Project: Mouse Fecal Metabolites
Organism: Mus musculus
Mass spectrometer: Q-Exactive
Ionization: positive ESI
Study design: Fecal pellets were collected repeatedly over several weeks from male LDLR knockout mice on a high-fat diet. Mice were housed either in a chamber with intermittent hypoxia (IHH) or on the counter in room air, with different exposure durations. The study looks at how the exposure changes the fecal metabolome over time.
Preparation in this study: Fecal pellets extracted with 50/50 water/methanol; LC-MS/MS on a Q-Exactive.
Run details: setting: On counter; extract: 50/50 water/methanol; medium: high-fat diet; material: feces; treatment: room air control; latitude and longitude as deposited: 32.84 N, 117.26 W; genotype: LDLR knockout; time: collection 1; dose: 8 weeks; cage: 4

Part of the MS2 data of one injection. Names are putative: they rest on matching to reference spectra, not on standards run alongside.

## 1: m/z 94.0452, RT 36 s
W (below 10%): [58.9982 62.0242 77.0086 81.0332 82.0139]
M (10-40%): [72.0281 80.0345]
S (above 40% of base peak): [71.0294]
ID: Unknown.

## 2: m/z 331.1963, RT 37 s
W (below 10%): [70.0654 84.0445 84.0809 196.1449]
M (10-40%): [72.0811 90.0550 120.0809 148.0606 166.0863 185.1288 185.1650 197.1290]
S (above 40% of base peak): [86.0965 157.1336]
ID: Likely formula C14H26N4O5 ([M+H]+, ion C14H27N4O5+).
Possible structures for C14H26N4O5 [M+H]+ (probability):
Gln-Leu-Ala, CC(C)CC(NC(=O)C(N)CCC(N)=O)C(=O)NC(C)C(=O)O: 12%
Gln-Ile-Ala, CCC(C)C(NC(=O)C(N)CCC(N)=O)C(=O)NC(C)C(=O)O: 5%
other: 83%
Peak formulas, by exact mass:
m/z 70.0654 C4H8N+
m/z 72.0811 C4H10N+
m/z 84.0445 C4H6NO+
m/z 84.0809 C5H10N+
m/z 86.0965 C5H12N+
m/z 90.0550 C3H8NO2+
m/z 120.0809 C8H10N+
m/z 148.0606 C5H10NO4+ (C9H17N3O lost)
m/z 157.1336 C8H17N2O+ (C6H10N2O4 lost)
m/z 166.0863 C9H12NO2+ (C5H15N3O3 lost)
m/z 185.1288 C9H17N2O2+ (C5H10N2O3 lost)
m/z 185.1650 C10H21N2O+ (C4H6N2O4 lost)
m/z 196.1449 C10H18N3O+ (C4H9NO4 lost)
m/z 197.1290 C10H17N2O2+ (C4H10N2O3 lost)

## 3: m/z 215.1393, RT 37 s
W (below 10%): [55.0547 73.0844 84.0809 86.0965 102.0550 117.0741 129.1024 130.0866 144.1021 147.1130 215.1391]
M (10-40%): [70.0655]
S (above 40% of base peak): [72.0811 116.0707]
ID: Valylproline, C10H18N2O3, [M+H]+, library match (level 2). SMILES C(N)(C(=O)N1CCCC1C(=O)O)C(C)C. (Carboxylic acids and derivatives).
Peak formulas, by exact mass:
m/z 55.0547 C4H7+ (C6H12N2O3 lost)
m/z 70.0655 C4H8N+ pyrrolinium (proline/pyrrolidine immonium)
m/z 72.0811 C4H10N+ valine immonium
m/z 84.0809 C5H10N+ (C5H9NO3 lost)
m/z 86.0965 C5H12N+ (C5H7NO3 lost)
m/z 116.0707 C5H10NO2+ from *N1CCCC1C(=O)O
m/z 129.1024 C6H13N2O+ (C4H6O2 lost)
m/z 130.0866 C6H12NO2+ (C4H7NO lost)
m/z 147.1130 C6H15N2O2+ (C4H4O lost)
m/z 215.1391 precursor

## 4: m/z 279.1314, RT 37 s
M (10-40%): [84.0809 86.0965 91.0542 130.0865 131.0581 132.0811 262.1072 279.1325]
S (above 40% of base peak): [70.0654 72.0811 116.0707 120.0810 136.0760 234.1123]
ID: Likely formula C14H18N2O4 ([M+H]+, ion C14H19N2O4+). Likely class: Carboxylic acids and derivatives.
Possible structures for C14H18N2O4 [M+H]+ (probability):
tyrosyl-proline, NC(Cc1ccc(O)cc1)C(=O)N1CCCC1C(=O)O: 30%
prolyltyrosine, O=C(O)C(Cc1ccc(O)cc1)NC(=O)C1CCCN1: 3%
other: 67%
Peak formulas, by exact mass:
m/z 70.0654 C4H8N+
m/z 72.0811 C4H10N+
m/z 84.0809 C5H10N+ (C9H9NO4 lost)
m/z 86.0965 C5H12N+ (C9H7NO4 lost)
m/z 91.0542 C7H7+ (C7H12N2O4 lost)
m/z 116.0707 C5H10NO2+ (C9H9NO2 lost)
m/z 120.0810 C8H10N+ (C6H9NO4 lost)
m/z 130.0865 C6H12NO2+ (C8H7NO2 lost)
m/z 132.0811 C9H10N+ (C5H9NO4 lost)
m/z 136.0760 C8H10NO+ (C6H9NO3 lost)
m/z 234.1123 C13H16NO3+ (CH3NO lost)
m/z 262.1072 C14H16NO4+ (NH3 lost)
m/z 279.1325 precursor

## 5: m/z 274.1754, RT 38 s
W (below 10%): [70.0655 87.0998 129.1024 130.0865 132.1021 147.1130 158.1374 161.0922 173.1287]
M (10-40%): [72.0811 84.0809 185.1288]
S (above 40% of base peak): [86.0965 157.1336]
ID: Likely formula C12H23N3O4 ([M+H]+, ion C12H24N3O4+). Likely class: Polypeptides.
Possible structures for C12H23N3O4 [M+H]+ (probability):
Ile-Ala-Ala, CCC(C)C(N)C(=O)NC(C)C(=O)NC(C)C(=O)O: 15%
Leu-Ala-Ala, CC(C)CC(N)C(=O)NC(C)C(=O)NC(C)C(=O)O: 11%
other: 74%
Peak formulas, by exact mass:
m/z 70.0655 C4H8N+
m/z 72.0811 C4H10N+
m/z 84.0809 C5H10N+ (C7H14N2O4 lost)
m/z 86.0965 C5H12N+ (C7H12N2O4 lost)
m/z 129.1024 C6H13N2O+ (C6H11NO3 lost)
m/z 130.0865 C6H12NO2+ (C6H12N2O2 lost)
m/z 132.1021 C6H14NO2+ (C6H10N2O2 lost)
m/z 147.1130 C6H15N2O2+ (C6H9NO2 lost)
m/z 157.1336 C8H17N2O+ (C4H7NO3 lost)
m/z 161.0922 C6H13N2O3+ (C6H11NO lost)
m/z 173.1287 C8H17N2O2+ (C4H7NO2 lost)
m/z 185.1288 C9H17N2O2+ (C3H7NO2 lost)

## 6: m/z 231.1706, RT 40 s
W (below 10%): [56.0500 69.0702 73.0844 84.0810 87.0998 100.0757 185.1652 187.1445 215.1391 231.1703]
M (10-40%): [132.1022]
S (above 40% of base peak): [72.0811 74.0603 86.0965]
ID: Likely formula C11H22N2O3 ([M+H]+, ion C11H23N2O3+). Likely class: Carboxylic acids and derivatives.
Peak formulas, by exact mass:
m/z 72.0811 C4H10N+ (C7H13NO3 lost)
m/z 74.0603 C3H8NO+ (C8H15NO2 lost)
m/z 86.0965 C5H12N+ (C6H11NO3 lost)
m/z 132.1022 C6H14NO2+ (C5H9NO lost)
m/z 187.1445 C9H19N2O2+ (C2H4O lost)
m/z 231.1703 precursor

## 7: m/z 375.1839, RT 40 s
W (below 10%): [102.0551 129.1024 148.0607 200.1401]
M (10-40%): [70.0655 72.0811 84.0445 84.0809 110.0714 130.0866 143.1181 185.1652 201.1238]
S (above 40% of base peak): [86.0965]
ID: Likely formula C15H26N4O7 ([M+H]+, ion C15H27N4O7+). Likely class: Polypeptides.
Peak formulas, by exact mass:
m/z 70.0655 C4H8N+
m/z 72.0811 C4H10N+
m/z 84.0445 C4H6NO+
m/z 84.0809 C5H10N+
m/z 86.0965 C5H12N+
m/z 102.0551 C4H8NO2+
m/z 110.0714 C5H8N3+
m/z 129.1024 C6H13N2O+
m/z 130.0866 C6H12NO2+
m/z 143.1181 C7H15N2O+
m/z 148.0607 C5H10NO4+
m/z 185.1652 C10H21N2O+ (C5H6N2O6 lost)
m/z 200.1401 C9H18N3O2+ (C6H9NO5 lost)
m/z 201.1238 C9H17N2O3+ (C6H10N2O4 lost)

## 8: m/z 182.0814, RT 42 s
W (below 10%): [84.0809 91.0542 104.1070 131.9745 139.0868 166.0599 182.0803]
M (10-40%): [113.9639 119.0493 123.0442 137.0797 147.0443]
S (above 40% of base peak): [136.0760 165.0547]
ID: [M+H]+, C9H11NO3, NC(Cc1ccc(O)cc1)C(=O)O, Tyrosine [level 2]. Class: Carboxylic acids and derivatives.
Peak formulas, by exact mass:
m/z 91.0542 C7H7+ (C2H5NO3 lost)
m/z 119.0493 C8H7O+ (CH5NO2 lost)
m/z 123.0442 C7H7O2+ (C2H5NO lost)
m/z 136.0760 C8H10NO+ (CH2O2 lost)
m/z 147.0443 C9H7O2+ (H2O + NH3 lost)
m/z 165.0547 C9H9O3+ (NH3 lost)
m/z 182.0803 precursor

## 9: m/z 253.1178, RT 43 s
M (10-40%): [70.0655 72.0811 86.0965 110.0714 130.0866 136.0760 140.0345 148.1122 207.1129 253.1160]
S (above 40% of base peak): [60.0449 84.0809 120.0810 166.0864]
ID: Tentative: Ser-phe (C12H16N2O4, [M+H]+), NC(CO)C(=O)NC(Cc1ccccc1)C(=O)O, or a close isomer. Belongs to Carboxylic acids and derivatives.
Peak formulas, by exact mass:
m/z 60.0449 C2H6NO+ (C10H11NO3 lost)
m/z 70.0655 C4H8N+ (C8H9NO4 lost)
m/z 72.0811 C4H10N+ (C8H7NO4 lost)
m/z 84.0809 C5H10N+ (C7H7NO4 lost)
m/z 86.0965 C5H12N+ (C7H5NO4 lost)
m/z 120.0810 C8H10N+ (C4H7NO4 lost)
m/z 130.0866 C6H12NO2+ (C6H5NO2 lost)
m/z 136.0760 C8H10NO+ (C4H7NO3 lost)
m/z 166.0864 C9H12NO2+ (C3H5NO2 lost)
m/z 207.1129 C11H15N2O2+ (CH2O2 lost)
m/z 253.1160 precursor

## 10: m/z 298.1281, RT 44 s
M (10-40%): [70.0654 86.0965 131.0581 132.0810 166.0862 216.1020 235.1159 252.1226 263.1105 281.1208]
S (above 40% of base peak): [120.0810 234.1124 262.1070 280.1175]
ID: Likely formula C14H19NO6 ([M+H]+, ion C14H20NO6+). Likely class: Carboxylic acids and derivatives.
Possible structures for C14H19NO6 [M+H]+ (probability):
O=C(O)C(Cc1ccccc1)NCC1(O)OCC(O)C1O: 24%
O=C(O)C(Cc1ccccc1)NCC(=O)C(O)C(O)CO: 19%
other: 57%
Peak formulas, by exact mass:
m/z 70.0654 C4H8N+
m/z 86.0965 C5H12N+
m/z 120.0810 C8H10N+ (C6H10O6 lost)
m/z 132.0810 C9H10N+ (C5H10O6 lost)
m/z 166.0862 C9H12NO2+ (C5H8O4 lost)
m/z 216.1020 C13H14NO2+ (CH6O4 lost)
m/z 234.1124 C13H16NO3+ (CH2O2 + H2O lost)
m/z 252.1226 C13H18NO4+ (CH2O2 lost)
m/z 262.1070 C14H16NO4+ (2 H2O lost)
m/z 280.1175 C14H18NO5+ (H2O lost)

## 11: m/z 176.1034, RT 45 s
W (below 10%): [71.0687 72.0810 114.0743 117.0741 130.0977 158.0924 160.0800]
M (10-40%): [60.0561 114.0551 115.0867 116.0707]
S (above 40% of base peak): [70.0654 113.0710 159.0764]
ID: C6H13N3O3, seen as [M+H]+. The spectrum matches Citrulline, NC(=O)NCCCC(N)C(=O)O (MSI level 2). (Organic acids and derivatives > Carboxylic acids and derivatives).
Peak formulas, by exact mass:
m/z 70.0654 C4H8N+ (C2H6N2O3 lost)
m/z 113.0710 C5H9N2O+ (CH5NO2 lost)
m/z 114.0551 C5H8NO2+ (CH6N2O lost)
m/z 115.0867 C5H11N2O+ (CH3NO2 lost)
m/z 116.0707 C5H10NO2+ from *CCCC(N)C(=O)O
m/z 130.0977 C5H12N3O+ (CH2O2 lost)
m/z 159.0764 C6H11N2O3+ (NH3 lost)

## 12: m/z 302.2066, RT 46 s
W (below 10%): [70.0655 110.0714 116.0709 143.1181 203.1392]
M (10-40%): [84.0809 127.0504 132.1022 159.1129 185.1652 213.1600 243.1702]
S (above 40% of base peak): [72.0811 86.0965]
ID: Likely formula C14H27N3O4 ([M+H]+, ion C14H28N3O4+). Likely class: Polypeptides.
Possible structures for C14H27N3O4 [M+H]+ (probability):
Ile-Val-Ala, CCC(C)C(N)C(=O)NC(C(=O)NC(C)C(=O)O)C(C)C: 6%
Val-Ile-Ala, CCC(C)C(NC(=O)C(N)C(C)C)C(=O)NC(C)C(=O)O: 4%
other: 90%
Peak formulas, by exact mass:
m/z 70.0655 C4H8N+
m/z 72.0811 C4H10N+
m/z 84.0809 C5H10N+
m/z 86.0965 C5H12N+
m/z 110.0714 C5H8N3+ (C9H20O4 lost)
m/z 116.0709 C5H10NO2+ (C9H18N2O2 lost)
m/z 127.0504 C5H7N2O2+ (C9H21NO2 lost)
m/z 132.1022 C6H14NO2+ (C8H14N2O2 lost)
m/z 143.1181 C7H15N2O+ (C7H13NO3 lost)
m/z 159.1129 C7H15N2O2+ (C7H13NO2 lost)
m/z 185.1652 C10H21N2O+ (C4H7NO3 lost)
m/z 203.1392 C9H19N2O3+ (C5H9NO lost)
m/z 213.1600 C11H21N2O2+ (C3H7NO2 lost)
m/z 243.1702 C12H23N2O3+ (C2H5NO lost)

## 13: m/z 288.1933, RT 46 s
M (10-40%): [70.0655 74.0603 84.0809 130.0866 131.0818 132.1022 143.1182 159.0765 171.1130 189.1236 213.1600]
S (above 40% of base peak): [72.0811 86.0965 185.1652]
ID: Likely formula C13H25N3O4 ([M+H]+, ion C13H26N3O4+). Likely class: Polypeptides.
Peak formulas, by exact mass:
m/z 70.0655 C4H8N+
m/z 72.0811 C4H10N+
m/z 74.0603 C3H8NO+
m/z 84.0809 C5H10N+
m/z 86.0965 C5H12N+
m/z 130.0866 C6H12NO2+ (C7H14N2O2 lost)
m/z 131.0818 C5H11N2O2+ (C8H15NO2 lost)
m/z 132.1022 C6H14NO2+ (C7H12N2O2 lost)
m/z 143.1182 C7H15N2O+ (C6H11NO3 lost)
m/z 159.0765 C6H11N2O3+ (C7H15NO lost)
m/z 171.1130 C8H15N2O2+ (C5H11NO2 lost)
m/z 185.1652 C10H21N2O+ (C3H5NO3 lost)
m/z 189.1236 C8H17N2O3+ (C5H9NO lost)
m/z 213.1600 C11H21N2O2+ (C2H5NO2 lost)

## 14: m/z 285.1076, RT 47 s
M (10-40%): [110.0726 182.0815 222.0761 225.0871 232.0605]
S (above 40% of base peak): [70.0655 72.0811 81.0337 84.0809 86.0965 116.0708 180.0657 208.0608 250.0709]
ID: Composition C12H17N2O6+; not identified further.
Peak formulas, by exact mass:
m/z 70.0655 C4H8N+
m/z 72.0811 C4H10N+
m/z 81.0337 C5H5O+
m/z 84.0809 C5H10N+
m/z 86.0965 C5H12N+ (C7H5NO6 lost)
m/z 116.0708 C5H10NO2+ (C7H7NO4 lost)
m/z 180.0657 C9H10NO3+ (C3H7NO3 lost)
m/z 182.0815 C9H12NO3+ (C3H5NO3 lost)
m/z 208.0608 C10H10NO4+ (C2H7NO2 lost)
m/z 222.0761 C11H12NO4+ (CH5NO2 lost)
m/z 225.0871 C10H13N2O4+ (C2H4O2 lost)
m/z 232.0605 C12H10NO4+ (2 H2O + NH3 lost)
m/z 250.0709 C12H12NO5+ (H2O + NH3 lost)

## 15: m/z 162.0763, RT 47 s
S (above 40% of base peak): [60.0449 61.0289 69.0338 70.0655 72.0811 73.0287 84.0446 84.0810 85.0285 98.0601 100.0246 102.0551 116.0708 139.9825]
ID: Likely formula C6H11NO4 ([M+H]+, ion C6H12NO4+).
Possible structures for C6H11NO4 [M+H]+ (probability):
Aminoadipate, NC(CCCC(=O)O)C(=O)O: 15%
other: 85%
Peak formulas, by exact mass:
m/z 60.0449 C2H6NO+ (C4H6O3 lost)
m/z 61.0289 C2H5O2+ (C4H7NO2 lost)
m/z 69.0338 C4H5O+ (C2H7NO3 lost)
m/z 70.0655 C4H8N+ (C2H4O4 lost)
m/z 72.0811 C4H10N+ (C2H2O4 lost)
m/z 73.0287 C3H5O2+ (C3H7NO2 lost)
m/z 84.0446 C4H6NO+ (C2H6O3 lost)
m/z 84.0810 C5H10N+ (CH2O4 lost)
m/z 85.0285 C4H5O2+ (C2H7NO2 lost)
m/z 98.0601 C5H8NO+ (CH2O2 + H2O lost)
m/z 102.0551 C4H8NO2+ (C2H4O2 lost)
m/z 116.0708 C5H10NO2+ (CH2O2 lost)

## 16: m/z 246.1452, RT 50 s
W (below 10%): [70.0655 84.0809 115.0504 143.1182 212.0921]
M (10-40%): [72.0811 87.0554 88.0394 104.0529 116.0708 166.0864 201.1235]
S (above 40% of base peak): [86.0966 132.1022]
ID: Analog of aspartylleucine (CC(C)CC(NC(=O)C(N)CC(=O)O)C(=O)O); mass difference -0.9840, +HN -O. Formula C10H19N3O4, [M+H]+. Suggests O replaced by NH (such as acid to amide). The link is tentative.
Peak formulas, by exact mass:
m/z 70.0655 C4H8N+ (C6H12N2O4 lost)
m/z 72.0811 C4H10N+ (C6H10N2O4 lost)
m/z 84.0809 C5H10N+ (C5H10N2O4 lost)
m/z 86.0966 C5H12N+ (C5H8N2O4 lost)
m/z 87.0554 C3H7N2O+ (C7H13NO3 lost)
m/z 88.0394 C3H6NO2+ (C7H14N2O2 lost)
m/z 115.0504 C4H7N2O2+ (C6H13NO2 lost)
m/z 116.0708 C5H10NO2+ (C5H10N2O2 lost)
m/z 132.1022 C6H14NO2+ (C4H6N2O2 lost)
m/z 143.1182 C7H15N2O+ (C3H5NO3 lost)
m/z 166.0864 C9H12NO2+ (CH8N2O2 lost)
m/z 201.1235 C9H17N2O3+ (CH3NO lost)

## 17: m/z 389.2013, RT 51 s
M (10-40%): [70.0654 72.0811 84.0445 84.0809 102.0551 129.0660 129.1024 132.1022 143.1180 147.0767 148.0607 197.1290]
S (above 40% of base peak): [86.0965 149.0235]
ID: Likely formula C16H28N4O7 ([M+H]+, ion C16H29N4O7+).
Peak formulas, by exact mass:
m/z 70.0654 C4H8N+
m/z 72.0811 C4H10N+
m/z 84.0445 C4H6NO+
m/z 84.0809 C5H10N+
m/z 86.0965 C5H12N+
m/z 102.0551 C4H8NO2+
m/z 129.0660 C5H9N2O2+
m/z 129.1024 C6H13N2O+
m/z 132.1022 C6H14NO2+
m/z 143.1180 C7H15N2O+
m/z 147.0767 C5H11N2O3+
m/z 148.0607 C5H10NO4+
m/z 149.0235 C8H5O3+
m/z 197.1290 C10H17N2O2+ (C6H12N2O5 lost)

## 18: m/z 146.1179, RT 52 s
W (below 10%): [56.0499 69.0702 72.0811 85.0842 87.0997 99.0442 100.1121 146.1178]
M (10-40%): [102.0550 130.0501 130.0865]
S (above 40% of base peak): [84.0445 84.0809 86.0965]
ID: Composition C7H16NO2+; not identified further. Likely class: Carboxylic acids and derivatives.
Peak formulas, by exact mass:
m/z 84.0445 C4H6NO+ (C3H10O lost)
m/z 84.0809 C5H10N+ (C2H6O2 lost)
m/z 86.0965 C5H12N+ (C2H4O2 lost)
m/z 102.0550 C4H8NO2+ (C3H8 lost)
m/z 130.0865 C6H12NO2+ (CH4 lost)
m/z 146.1178 precursor

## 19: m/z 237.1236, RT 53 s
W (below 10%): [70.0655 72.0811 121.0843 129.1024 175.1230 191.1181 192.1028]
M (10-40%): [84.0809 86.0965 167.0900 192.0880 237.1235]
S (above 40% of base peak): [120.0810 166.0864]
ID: Likely formula C12H16N2O3 ([M+H]+, ion C12H17N2O3+). Likely class: Carboxylic acids and derivatives.
Possible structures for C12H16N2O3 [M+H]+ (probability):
Ala-phe, CC(N)C(=O)NC(Cc1ccccc1)C(=O)O: 26%
beta-Ala-Phe, NCCC(=O)NC(Cc1ccccc1)C(=O)O: 5%
2-[[2-(methylamino)acetyl]amino]-3-phenylpropanoic acid, CNCC(=O)NC(Cc1ccccc1)C(=O)O (in silico): 3%
other: 66%
Peak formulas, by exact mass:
m/z 70.0655 C4H8N+ (C8H9NO3 lost)
m/z 72.0811 C4H10N+ (C8H7NO3 lost)
m/z 84.0809 C5H10N+ (C7H7NO3 lost)
m/z 86.0965 C5H12N+ (C7H5NO3 lost)
m/z 120.0810 C8H10N+ (C4H7NO3 lost)
m/z 129.1024 C6H13N2O+ (C6H4O2 lost)
m/z 166.0864 C9H12NO2+ (C3H5NO lost)
m/z 175.1230 C11H15N2+ (CH2O3 lost)
m/z 191.1181 C11H15N2O+ (CH2O2 lost)
m/z 192.1028 C11H14NO2+ (CH3NO lost)
m/z 237.1235 precursor

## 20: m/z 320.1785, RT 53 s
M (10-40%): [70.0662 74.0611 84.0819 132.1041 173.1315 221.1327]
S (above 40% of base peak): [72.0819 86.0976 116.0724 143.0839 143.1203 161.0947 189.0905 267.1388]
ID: Likely formula C13H25N3O6 ([M+H]+, ion C13H26N3O6+). Likely class: Carboxylic acids and derivatives.
Possible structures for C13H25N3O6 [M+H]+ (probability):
Ser-Thr-Ile, CCC(C)C(NC(=O)C(NC(=O)C(N)CO)C(C)O)C(=O)O: 8%
Ser-Thr-Leu, CC(C)CC(NC(=O)C(NC(=O)C(N)CO)C(C)O)C(=O)O: 6%
other: 86%
Peak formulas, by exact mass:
m/z 70.0662 C4H8N+
m/z 72.0819 C4H10N+
m/z 74.0611 C3H8NO+
m/z 84.0819 C5H10N+
m/z 86.0976 C5H12N+
m/z 189.0905 C12H13O2+ (CH13N3O4 lost)

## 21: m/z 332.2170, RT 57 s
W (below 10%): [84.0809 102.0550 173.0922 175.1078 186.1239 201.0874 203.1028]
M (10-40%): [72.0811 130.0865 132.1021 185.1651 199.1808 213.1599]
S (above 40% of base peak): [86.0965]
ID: Likely formula C15H29N3O5 ([M+H]+, ion C15H30N3O5+).
Possible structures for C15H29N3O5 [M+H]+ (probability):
Leu-Val-Thr, CC(C)CC(N)C(=O)NC(C(=O)NC(C(=O)O)C(C)O)C(C)C: 9%
Ile-Val-Thr, CCC(C)C(N)C(=O)NC(C(=O)NC(C(=O)O)C(C)O)C(C)C: 3%
other: 88%
Peak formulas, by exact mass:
m/z 72.0811 C4H10N+
m/z 84.0809 C5H10N+
m/z 86.0965 C5H12N+
m/z 102.0550 C4H8NO2+
m/z 130.0865 C6H12NO2+
m/z 132.1021 C6H14NO2+
m/z 173.0922 C7H13N2O3+ (C8H17NO2 lost)
m/z 175.1078 C7H15N2O3+ (C8H15NO2 lost)
m/z 185.1651 C10H21N2O+ (C5H9NO4 lost)
m/z 186.1239 C8H16N3O2+ (C7H14O3 lost)
m/z 199.1808 C11H23N2O+ (C4H7NO4 lost)
m/z 201.0874 C8H13N2O4+ (C7H17NO lost)
m/z 203.1028 C8H15N2O4+ (C7H15NO lost)
m/z 213.1599 C11H21N2O2+ (C4H9NO3 lost)

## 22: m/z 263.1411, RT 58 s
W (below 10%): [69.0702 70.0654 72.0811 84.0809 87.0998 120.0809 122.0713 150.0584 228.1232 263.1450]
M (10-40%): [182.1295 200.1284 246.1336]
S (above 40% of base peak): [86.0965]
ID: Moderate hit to H-Ile-Met-OH, CCC(C)C(N)C(=O)NC(CCSC)C(=O)O; C11H22N2O3S as [M+H]+. The formula is firmer than the structure. Ambiguous: Leu-met (CSCCC(NC(=O)C(N)CC(C)C)C(=O)O) fits too. Class: Organic acids and derivatives > Carboxylic acids and derivatives.
Peak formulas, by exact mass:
m/z 69.0702 C5H9+ (C6H14N2O3S lost)
m/z 70.0654 C4H8N+ (C7H15NO3S lost)
m/z 72.0811 C4H10N+ (C7H13NO3S lost)
m/z 84.0809 C5H10N+ (C6H13NO3S lost)
m/z 86.0965 C5H12N+ (C6H11NO3S lost)
m/z 120.0809 C8H10N+ (C3H13NO3S lost)
m/z 150.0584 C5H12NO2S+ (C6H11NO lost)
m/z 200.1284 C10H18NO3+ (CH5NS lost)
m/z 263.1450 precursor

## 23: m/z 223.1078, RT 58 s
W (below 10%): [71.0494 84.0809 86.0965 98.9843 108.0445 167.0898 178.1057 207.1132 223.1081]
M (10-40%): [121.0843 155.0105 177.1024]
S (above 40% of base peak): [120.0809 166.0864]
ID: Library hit: Glycyl-L-phenylalanine; C11H14N2O3; [M+H]+; NCC(=O)NC(Cc1ccccc1)C(=O)O. Class: Carboxylic acids and derivatives.
Peak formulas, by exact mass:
m/z 120.0809 C8H10N+ phenylalanine immonium
m/z 166.0864 C9H12NO2+ from *NC(Cc1ccccc1)C(=O)O
m/z 177.1024 C10H13N2O+ (CH2O2 lost)
m/z 223.1081 precursor

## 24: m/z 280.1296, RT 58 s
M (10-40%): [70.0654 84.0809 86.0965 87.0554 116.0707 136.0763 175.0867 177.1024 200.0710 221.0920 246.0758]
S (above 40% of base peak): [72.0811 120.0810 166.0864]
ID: Likely formula C13H17N3O4 ([M+H]+, ion C13H18N3O4+). Likely class: Carboxylic acids and derivatives.
Possible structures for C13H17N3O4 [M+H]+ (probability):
Gly-Gly-Phe, NCC(=O)NCC(=O)NC(Cc1ccccc1)C(=O)O: 24%
other: 76%
Peak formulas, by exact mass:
m/z 70.0654 C4H8N+
m/z 72.0811 C4H10N+
m/z 84.0809 C5H10N+ (C8H8N2O4 lost)
m/z 86.0965 C5H12N+ (C8H6N2O4 lost)
m/z 87.0554 C3H7N2O+ (C10H11NO3 lost)
m/z 116.0707 C5H10NO2+ (C8H8N2O2 lost)
m/z 120.0810 C8H10N+ (C5H8N2O4 lost)
m/z 136.0763 C8H10NO+ (C5H8N2O3 lost)
m/z 166.0864 C9H12NO2+ (C4H6N2O2 lost)
m/z 175.0867 C10H11N2O+ (C3H7NO3 lost)
m/z 177.1024 C10H13N2O+ (C3H5NO3 lost)
m/z 200.0710 C12H10NO2+ (CH8N2O2 lost)
m/z 221.0920 C11H13N2O3+ (C2H5NO lost)

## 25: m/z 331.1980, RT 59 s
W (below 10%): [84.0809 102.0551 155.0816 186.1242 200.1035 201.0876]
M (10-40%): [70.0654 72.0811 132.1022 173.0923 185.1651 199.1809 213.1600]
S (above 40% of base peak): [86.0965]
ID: Likely formula C14H26N4O5 ([M+H]+, ion C14H27N4O5+).
Possible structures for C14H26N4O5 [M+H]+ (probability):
Gln-Ala-Ile, CCC(C)C(NC(=O)C(C)NC(=O)C(N)CCC(N)=O)C(=O)O: 6%
Gln-Ala-Leu, CC(C)CC(NC(=O)C(C)NC(=O)C(N)CCC(N)=O)C(=O)O: 5%
other: 89%
Peak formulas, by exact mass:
m/z 70.0654 C4H8N+
m/z 72.0811 C4H10N+
m/z 84.0809 C5H10N+
m/z 86.0965 C5H12N+
m/z 102.0551 C4H8NO2+
m/z 132.1022 C6H14NO2+ (C8H13N3O3 lost)
m/z 155.0816 C7H11N2O2+ (C7H16N2O3 lost)
m/z 173.0923 C7H13N2O3+ (C7H14N2O2 lost)
m/z 185.1651 C10H21N2O+ (C4H6N2O4 lost)
m/z 186.1242 C8H16N3O2+ (C6H11NO3 lost)
m/z 199.1809 C11H23N2O+ (C3H4N2O4 lost)
m/z 200.1035 C8H14N3O3+ (C6H13NO2 lost)
m/z 201.0876 C8H13N2O4+ (C6H14N2O lost)
m/z 213.1600 C11H21N2O2+ (C3H6N2O3 lost)

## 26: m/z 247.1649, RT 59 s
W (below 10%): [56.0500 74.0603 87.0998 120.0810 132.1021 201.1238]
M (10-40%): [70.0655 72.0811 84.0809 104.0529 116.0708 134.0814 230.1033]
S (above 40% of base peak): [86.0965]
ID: Likely formula C11H22N2O4 ([M+H]+, ion C11H23N2O4+). Likely class: Carboxylic acids and derivatives.
Peak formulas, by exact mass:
m/z 56.0500 C3H6N+ (C8H17NO4 lost)
m/z 70.0655 C4H8N+ (C7H15NO4 lost)
m/z 72.0811 C4H10N+ (C7H13NO4 lost)
m/z 74.0603 C3H8NO+ (C8H15NO3 lost)
m/z 84.0809 C5H10N+ (C6H13NO4 lost)
m/z 86.0965 C5H12N+ (C6H11NO4 lost)
m/z 116.0708 C5H10NO2+ (C6H13NO2 lost)
m/z 120.0810 C8H10N+ (C3H13NO4 lost)
m/z 132.1021 C6H14NO2+ (C5H9NO2 lost)
m/z 134.0814 C5H12NO3+ (C6H11NO lost)
m/z 201.1238 C9H17N2O3+ (C2H6O lost)

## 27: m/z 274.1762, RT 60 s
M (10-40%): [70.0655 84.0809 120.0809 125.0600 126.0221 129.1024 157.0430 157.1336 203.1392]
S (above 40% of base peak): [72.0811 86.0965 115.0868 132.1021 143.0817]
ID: Likely formula C12H23N3O4 ([M+H]+, ion C12H24N3O4+).
Peak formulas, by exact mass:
m/z 70.0655 C4H8N+
m/z 72.0811 C4H10N+
m/z 84.0809 C5H10N+ (C7H14N2O4 lost)
m/z 86.0965 C5H12N+ (C7H12N2O4 lost)
m/z 115.0868 C5H11N2O+ (C7H13NO3 lost)
m/z 120.0809 C8H10N+ (C4H14N2O4 lost)
m/z 125.0600 C7H9O2+ (C5H15N3O2 lost)
m/z 129.1024 C6H13N2O+ (C6H11NO3 lost)
m/z 132.1021 C6H14NO2+ (C6H10N2O2 lost)
m/z 143.0817 C6H11N2O2+ (C6H13NO2 lost)
m/z 157.1336 C8H17N2O+ (C4H7NO3 lost)
m/z 203.1392 C9H19N2O3+ (C3H5NO lost)

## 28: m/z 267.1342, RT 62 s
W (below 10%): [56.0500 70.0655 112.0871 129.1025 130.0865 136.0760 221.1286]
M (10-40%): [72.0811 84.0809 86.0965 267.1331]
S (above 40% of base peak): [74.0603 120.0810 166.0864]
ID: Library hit: H-Thr-Phe-OH; C13H18N2O4; [M+H]+; CC(O)C(N)C(=O)NC(Cc1ccccc1)C(=O)O. Belongs to Carboxylic acids and derivatives.
Peak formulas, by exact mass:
m/z 56.0500 C3H6N+
m/z 70.0655 C4H8N+ (C9H11NO4 lost)
m/z 72.0811 C4H10N+ (C9H9NO4 lost)
m/z 74.0603 C3H8NO+ (C10H11NO3 lost)
m/z 84.0809 C5H10N+ (C8H9NO4 lost)
m/z 86.0965 C5H12N+ (C8H7NO4 lost)
m/z 120.0810 C8H10N+ phenylalanine immonium
m/z 129.1025 C6H13N2O+ (C7H6O3 lost)
m/z 130.0865 C6H12NO2+ (C7H7NO2 lost)
m/z 136.0760 C8H10NO+ (C5H9NO3 lost)
m/z 166.0864 C9H12NO2+ from *NC(Cc1ccccc1)C(=O)O
m/z 221.1286 C12H17N2O2+ (CH2O2 lost)
m/z 267.1331 precursor

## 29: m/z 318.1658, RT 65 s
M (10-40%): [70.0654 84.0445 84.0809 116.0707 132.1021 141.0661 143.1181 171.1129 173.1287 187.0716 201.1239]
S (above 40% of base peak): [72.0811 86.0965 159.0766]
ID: Likely formula C13H23N3O6 ([M+H]+, ion C13H24N3O6+).
Peak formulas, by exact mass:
m/z 70.0654 C4H8N+
m/z 72.0811 C4H10N+
m/z 84.0445 C4H6NO+
m/z 84.0809 C5H10N+
m/z 86.0965 C5H12N+
m/z 116.0707 C5H10NO2+
m/z 132.1021 C6H14NO2+ (C7H10N2O4 lost)
m/z 141.0661 C6H9N2O2+ (C7H15NO4 lost)
m/z 143.1181 C7H15N2O+ (C6H9NO5 lost)
m/z 159.0766 C6H11N2O3+ (C7H13NO3 lost)
m/z 171.1129 C8H15N2O2+ (C5H9NO4 lost)
m/z 173.1287 C8H17N2O2+ (C5H7NO4 lost)
m/z 187.0716 C7H11N2O4+ (C6H13NO2 lost)
m/z 201.1239 C9H17N2O3+ (C4H7NO3 lost)

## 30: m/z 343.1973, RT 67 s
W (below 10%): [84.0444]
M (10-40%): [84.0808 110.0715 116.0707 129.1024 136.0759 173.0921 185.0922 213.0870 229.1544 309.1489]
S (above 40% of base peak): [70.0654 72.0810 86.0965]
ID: Likely formula C15H26N4O5 ([M+H]+, ion C15H27N4O5+).
Peak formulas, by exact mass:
m/z 70.0654 C4H8N+
m/z 72.0810 C4H10N+
m/z 84.0444 C4H6NO+
m/z 84.0808 C5H10N+
m/z 86.0965 C5H12N+
m/z 110.0715 C5H8N3+
m/z 116.0707 C5H10NO2+
m/z 129.1024 C6H13N2O+
m/z 136.0759 C8H10NO+
m/z 173.0921 C7H13N2O3+ (C8H14N2O2 lost)
m/z 185.0922 C8H13N2O3+ (C7H14N2O2 lost)
m/z 213.0870 C9H13N2O4+ (C6H14N2O lost)
m/z 229.1544 C11H21N2O3+ (C4H6N2O2 lost)

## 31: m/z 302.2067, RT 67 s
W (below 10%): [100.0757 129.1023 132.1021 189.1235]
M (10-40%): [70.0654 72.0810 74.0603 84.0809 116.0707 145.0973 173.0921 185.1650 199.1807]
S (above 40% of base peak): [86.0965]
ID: Likely formula C14H27N3O4 ([M+H]+, ion C14H28N3O4+).
Peak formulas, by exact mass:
m/z 70.0654 C4H8N+
m/z 72.0810 C4H10N+
m/z 74.0603 C3H8NO+
m/z 84.0809 C5H10N+
m/z 86.0965 C5H12N+
m/z 100.0757 C5H10NO+
m/z 116.0707 C5H10NO2+ (C9H18N2O2 lost)
m/z 129.1023 C6H13N2O+ (C8H15NO3 lost)
m/z 132.1021 C6H14NO2+ (C8H14N2O2 lost)
m/z 145.0973 C6H13N2O2+ (C8H15NO2 lost)
m/z 173.0921 C7H13N2O3+ (C7H15NO lost)
m/z 185.1650 C10H21N2O+ (C4H7NO3 lost)
m/z 189.1235 C8H17N2O3+ (C6H11NO lost)
m/z 199.1807 C11H23N2O+ (C3H5NO3 lost)

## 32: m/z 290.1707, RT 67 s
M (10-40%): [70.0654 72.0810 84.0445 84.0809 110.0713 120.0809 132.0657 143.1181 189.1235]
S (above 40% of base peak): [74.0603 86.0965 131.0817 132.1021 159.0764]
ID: Likely formula C12H23N3O5 ([M+H]+, ion C12H24N3O5+). Likely class: Carboxylic acids and derivatives.
Possible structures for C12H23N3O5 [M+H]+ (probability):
Thr-Gly-Leu, CC(C)CC(NC(=O)CNC(=O)C(N)C(C)O)C(=O)O: 29%
Thr-Gly-Ile, CCC(C)C(NC(=O)CNC(=O)C(N)C(C)O)C(=O)O: 13%
other: 58%
Peak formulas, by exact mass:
m/z 70.0654 C4H8N+
m/z 72.0810 C4H10N+
m/z 74.0603 C3H8NO+
m/z 84.0445 C4H6NO+
m/z 84.0809 C5H10N+
m/z 86.0965 C5H12N+
m/z 110.0713 C5H8N3+ (C7H16O5 lost)
m/z 120.0809 C8H10N+ (C4H14N2O5 lost)
m/z 131.0817 C5H11N2O2+ (C7H13NO3 lost)
m/z 132.0657 C5H10NO3+ (C7H14N2O2 lost)
m/z 132.1021 C6H14NO2+ (C6H10N2O3 lost)
m/z 143.1181 C7H15N2O+ (C5H9NO4 lost)
m/z 159.0764 C6H11N2O3+ (C6H13NO2 lost)
m/z 189.1235 C8H17N2O3+ (C4H7NO2 lost)

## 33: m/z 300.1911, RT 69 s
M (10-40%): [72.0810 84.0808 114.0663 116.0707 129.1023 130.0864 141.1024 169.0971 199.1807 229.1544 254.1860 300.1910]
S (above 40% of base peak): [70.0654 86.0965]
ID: Likely formula C14H25N3O4 ([M+H]+, ion C14H26N3O4+).
Possible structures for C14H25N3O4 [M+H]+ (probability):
Ala-Ile-Pro, CCC(C)C(NC(=O)C(C)N)C(=O)N1CCCC1C(=O)O: 14%
other: 86%
Peak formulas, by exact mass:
m/z 70.0654 C4H8N+
m/z 72.0810 C4H10N+
m/z 84.0808 C5H10N+
m/z 86.0965 C5H12N+
m/z 114.0663 C4H8N3O+ (C10H18O3 lost)
m/z 116.0707 C5H10NO2+ (C9H16N2O2 lost)
m/z 129.1023 C6H13N2O+ (C8H13NO3 lost)
m/z 130.0864 C6H12NO2+ (C8H14N2O2 lost)
m/z 141.1024 C7H13N2O+ (C7H13NO3 lost)
m/z 169.0971 C8H13N2O2+ (C6H13NO2 lost)
m/z 199.1807 C11H23N2O+ (C3H3NO3 lost)
m/z 229.1544 C11H21N2O3+ (C3H5NO lost)
m/z 254.1860 C13H24N3O2+ (CH2O2 lost)
m/z 300.1910 precursor
